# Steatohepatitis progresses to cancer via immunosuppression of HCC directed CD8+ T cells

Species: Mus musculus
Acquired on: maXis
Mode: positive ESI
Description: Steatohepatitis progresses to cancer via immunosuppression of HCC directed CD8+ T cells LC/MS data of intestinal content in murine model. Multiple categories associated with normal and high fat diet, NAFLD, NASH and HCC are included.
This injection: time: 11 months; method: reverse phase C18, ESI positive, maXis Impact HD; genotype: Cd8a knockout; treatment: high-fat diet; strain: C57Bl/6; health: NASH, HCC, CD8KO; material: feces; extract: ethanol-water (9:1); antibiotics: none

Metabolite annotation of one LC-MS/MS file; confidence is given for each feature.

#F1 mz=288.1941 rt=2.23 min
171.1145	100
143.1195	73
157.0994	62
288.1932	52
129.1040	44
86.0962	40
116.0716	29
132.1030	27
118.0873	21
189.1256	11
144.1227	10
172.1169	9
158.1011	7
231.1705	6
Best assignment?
C13H26N3O4+; most likely C13H25N3O4 as [M+H]+. No structure assigned.
Assigned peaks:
- 86.0962 = C5H12N+
- 116.0716 = C5H10NO2+
- 118.0873 = C5H12NO2+
- 132.1030 = C6H14NO2+
- 143.1195 = C7H15N2O+
- 157.0994 = C12H13+
- 171.1145 = C8H15N2O2+
- 231.1705 = C11H23N2O3+ (loss of C2H3NO)
- 288.1932 = precursor
Ranked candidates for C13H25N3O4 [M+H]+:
- Gly-Val-Leu, CC(C)CC(NC(=O)C(NC(=O)CN)C(C)C)C(=O)O 16%
- Gly-Leu-Val, CC(C)CC(NC(=O)CN)C(=O)NC(C(=O)O)C(C)C 11%
- Gly-Val-Ile, CCC(C)C(NC(=O)C(NC(=O)CN)C(C)C)C(=O)O 9%
- Gly-Ile-Val, CCC(C)C(NC(=O)CN)C(=O)NC(C(=O)O)C(C)C 7%
- other 57%

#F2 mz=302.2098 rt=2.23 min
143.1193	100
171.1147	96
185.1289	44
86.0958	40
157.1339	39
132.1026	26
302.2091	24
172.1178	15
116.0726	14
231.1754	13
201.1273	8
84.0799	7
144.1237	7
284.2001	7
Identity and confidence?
C14H28N3O4+; most likely C14H27N3O4 as [M+H]+. No structure assigned.
Assigned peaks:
- 84.0799 = C5H10N+
- 86.0958 = C5H12N+
- 132.1026 = C6H14NO2+
- 143.1193 = C7H15N2O+
- 157.1339 = C8H17N2O+
- 185.1289 = C9H17N2O2+
- 302.2091 = precursor
Ranked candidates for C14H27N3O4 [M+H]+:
- Ala-Leu-Val, CC(C)CC(NC(=O)C(C)N)C(=O)NC(C(=O)O)C(C)C 17%
- Ala-Ile-Val, CCC(C)C(NC(=O)C(C)N)C(=O)NC(C(=O)O)C(C)C 9%
- Ala-Val-Leu, CC(C)CC(NC(=O)C(NC(=O)C(C)N)C(C)C)C(=O)O 3%
- other 71%

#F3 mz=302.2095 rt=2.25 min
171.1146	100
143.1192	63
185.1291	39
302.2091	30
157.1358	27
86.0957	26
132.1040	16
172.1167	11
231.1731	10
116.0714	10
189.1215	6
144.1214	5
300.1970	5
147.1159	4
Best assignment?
C14H28N3O4+; most likely C14H27N3O4 as [M+H]+. No structure assigned.
Assigned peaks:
- 86.0957 = C5H12N+
- 116.0714 = C5H10NO2+
- 143.1192 = C7H15N2O+
- 147.1159 = C11H15+
- 171.1146 = C8H15N2O2+
- 185.1291 = C9H17N2O2+
- 189.1215 = C8H17N2O3+
- 302.2091 = precursor
Ranked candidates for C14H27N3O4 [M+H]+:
- Ala-Leu-Val, CC(C)CC(NC(=O)C(C)N)C(=O)NC(C(=O)O)C(C)C 17%
- Ala-Ile-Val, CCC(C)C(NC(=O)C(C)N)C(=O)NC(C(=O)O)C(C)C 9%
- Ala-Val-Leu, CC(C)CC(NC(=O)C(NC(=O)C(C)N)C(C)C)C(=O)O 3%
- other 71%

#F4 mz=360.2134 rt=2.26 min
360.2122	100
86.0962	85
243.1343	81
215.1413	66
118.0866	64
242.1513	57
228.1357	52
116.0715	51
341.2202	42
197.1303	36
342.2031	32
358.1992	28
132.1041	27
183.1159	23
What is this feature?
C16H30N3O6+; most likely C16H29N3O6 as [M+H]+. No structure assigned.
Assigned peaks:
- 86.0962 = C5H12N+
- 116.0715 = C5H10NO2+
- 118.0866 = C5H12NO2+
- 183.1159 = C14H15+
- 242.1513 = C11H20N3O3+
- 243.1343 = C11H19N2O4+
- 342.2031 = C16H28N3O5+ (loss of H2O)
- 360.2122 = precursor
Ranked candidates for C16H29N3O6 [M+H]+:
- Glu-Leu-Val, CC(C)CC(NC(=O)C(N)CCC(=O)O)C(=O)NC(C(=O)O)C(C)C 7%
- Glu-Ile-Val, CCC(C)C(NC(=O)C(N)CCC(=O)O)C(=O)NC(C(=O)O)C(C)C 6%
- other 87%

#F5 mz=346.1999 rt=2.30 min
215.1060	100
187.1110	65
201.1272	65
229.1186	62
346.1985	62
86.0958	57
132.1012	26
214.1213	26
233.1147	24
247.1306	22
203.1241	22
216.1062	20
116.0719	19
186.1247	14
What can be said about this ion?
C15H28N3O6+; most likely C15H27N3O6 as [M+H]+. No structure assigned.
Assigned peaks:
- 86.0958 = C5H12N+
- 116.0719 = C5H10NO2+
- 132.1012 = C6H14NO2+
- 186.1247 = C8H16N3O2+
- 187.1110 = C13H15O+
- 201.1272 = C14H17O+
- 214.1213 = C14H16NO+
- 215.1060 = C14H15O2+
- 229.1186 = C10H17N2O4+
- 247.1306 = C10H19N2O5+ (loss of C5H9NO)
- 346.1985 = precursor

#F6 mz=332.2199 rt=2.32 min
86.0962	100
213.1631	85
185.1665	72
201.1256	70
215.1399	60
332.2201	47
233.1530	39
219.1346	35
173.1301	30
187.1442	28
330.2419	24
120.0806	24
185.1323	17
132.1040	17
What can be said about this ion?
C15H30N3O5+; most likely C15H29N3O5 as [M+H]+. No structure assigned.
Assigned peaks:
- 86.0962 = C5H12N+
- 120.0806 = C8H10N+
- 173.1301 = C8H17N2O2+
- 185.1323 = C14H17+
- 185.1665 = C10H21N2O+
- 187.1442 = C9H19N2O2+
- 215.1399 = C10H19N2O3+
- 219.1346 = C9H19N2O4+
- 332.2201 = precursor

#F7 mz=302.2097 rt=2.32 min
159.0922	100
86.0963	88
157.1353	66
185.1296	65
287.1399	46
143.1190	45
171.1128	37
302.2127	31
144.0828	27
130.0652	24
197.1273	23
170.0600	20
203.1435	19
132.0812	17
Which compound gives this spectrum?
C14H28N3O4+; most likely C14H27N3O4 as [M+H]+. No structure assigned.
Assigned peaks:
- 86.0963 = C5H12N+
- 130.0652 = C9H8N+
- 132.0812 = C9H10N+
- 143.1190 = C7H15N2O+
- 159.0922 = C10H11N2+
- 171.1128 = C8H15N2O2+
- 185.1296 = C9H17N2O2+
- 197.1273 = C10H17N2O2+

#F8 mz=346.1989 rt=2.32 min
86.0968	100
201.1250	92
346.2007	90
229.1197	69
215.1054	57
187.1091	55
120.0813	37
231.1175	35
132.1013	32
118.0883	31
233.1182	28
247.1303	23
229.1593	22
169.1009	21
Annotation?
C15H28N3O6+; most likely C15H27N3O6 as [M+H]+. No structure assigned.
Assigned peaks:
- 86.0968 = C5H12N+
- 120.0813 = C8H10N+
- 132.1013 = C6H14NO2+
- 169.1009 = C13H13+
- 187.1091 = C8H15N2O3+
- 201.1250 = C9H17N2O3+
- 215.1054 = C14H15O2+
- 229.1197 = C10H17N2O4+
- 233.1182 = C14H17O3+
- 247.1303 = C10H19N2O5+ (loss of C5H9NO)
- 346.2007 = precursor

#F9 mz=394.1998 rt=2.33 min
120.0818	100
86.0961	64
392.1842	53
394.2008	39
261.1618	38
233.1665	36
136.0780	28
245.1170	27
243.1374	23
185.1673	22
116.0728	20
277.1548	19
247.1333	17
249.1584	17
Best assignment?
C19H28N3O6+; most likely C19H27N3O6 as [M+H]+. No structure assigned.
Assigned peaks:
- 86.0961 = C5H12N+
- 120.0818 = C8H10N+
- 233.1665 = C14H21N2O+
- 243.1374 = C16H19O2+
- 245.1170 = C15H17O3+
- 247.1333 = C15H19O3+
- 249.1584 = C14H21N2O2+
- 261.1618 = C15H21N2O2+
- 277.1548 = C15H21N2O3+
- 394.2008 = precursor

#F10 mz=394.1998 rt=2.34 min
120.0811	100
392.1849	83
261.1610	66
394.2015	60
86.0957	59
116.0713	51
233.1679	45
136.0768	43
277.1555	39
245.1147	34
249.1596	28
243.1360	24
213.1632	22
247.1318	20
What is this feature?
C19H28N3O6+; most likely C19H27N3O6 as [M+H]+. No structure assigned.
Assigned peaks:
- 86.0957 = C5H12N+
- 116.0713 = C5H10NO2+
- 120.0811 = C8H10N+
- 136.0768 = C8H10NO+
- 213.1632 = C16H21+
- 247.1318 = C15H19O3+
- 249.1596 = C14H21N2O2+
- 261.1610 = C15H21N2O2+
- 277.1555 = C15H21N2O3+
- 394.2015 = precursor

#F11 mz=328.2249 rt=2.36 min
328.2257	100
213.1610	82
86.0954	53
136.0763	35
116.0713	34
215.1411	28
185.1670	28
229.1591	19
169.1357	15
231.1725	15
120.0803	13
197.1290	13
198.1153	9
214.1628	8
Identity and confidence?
C16H30N3O4+; most likely C16H29N3O4 as [M+H]+. No structure assigned. Class: Carboxylic acids and derivatives.
Assigned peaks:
- 86.0954 = C5H12N+
- 116.0713 = C5H10NO2+
- 120.0803 = C8H10N+
- 136.0763 = C8H10NO+
- 197.1290 = C10H17N2O2+
- 213.1610 = C11H21N2O2+
- 328.2257 = precursor
Ranked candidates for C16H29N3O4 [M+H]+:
- Leu-Val-Pro, CC(C)CC(N)C(=O)NC(C(=O)N1CCCC1C(=O)O)C(C)C 6%
- Ile-Val-Pro, CCC(C)C(N)C(=O)NC(C(=O)N1CCCC1C(=O)O)C(C)C 4%
- Val-Leu-Pro, CC(C)CC(NC(=O)C(N)C(C)C)C(=O)N1CCCC1C(=O)O 3%
- other 87%

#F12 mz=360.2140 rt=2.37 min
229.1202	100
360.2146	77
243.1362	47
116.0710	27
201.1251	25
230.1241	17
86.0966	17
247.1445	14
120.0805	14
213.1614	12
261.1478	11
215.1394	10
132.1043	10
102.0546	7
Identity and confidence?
C16H30N3O6+; most likely C16H29N3O6 as [M+H]+. No structure assigned.
Assigned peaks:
- 86.0966 = C5H12N+
- 102.0546 = C4H8NO2+
- 116.0710 = C5H10NO2+
- 120.0805 = C8H10N+
- 213.1614 = C11H21N2O2+
- 215.1394 = C10H19N2O3+
- 247.1445 = C14H19N2O2+
- 360.2146 = precursor
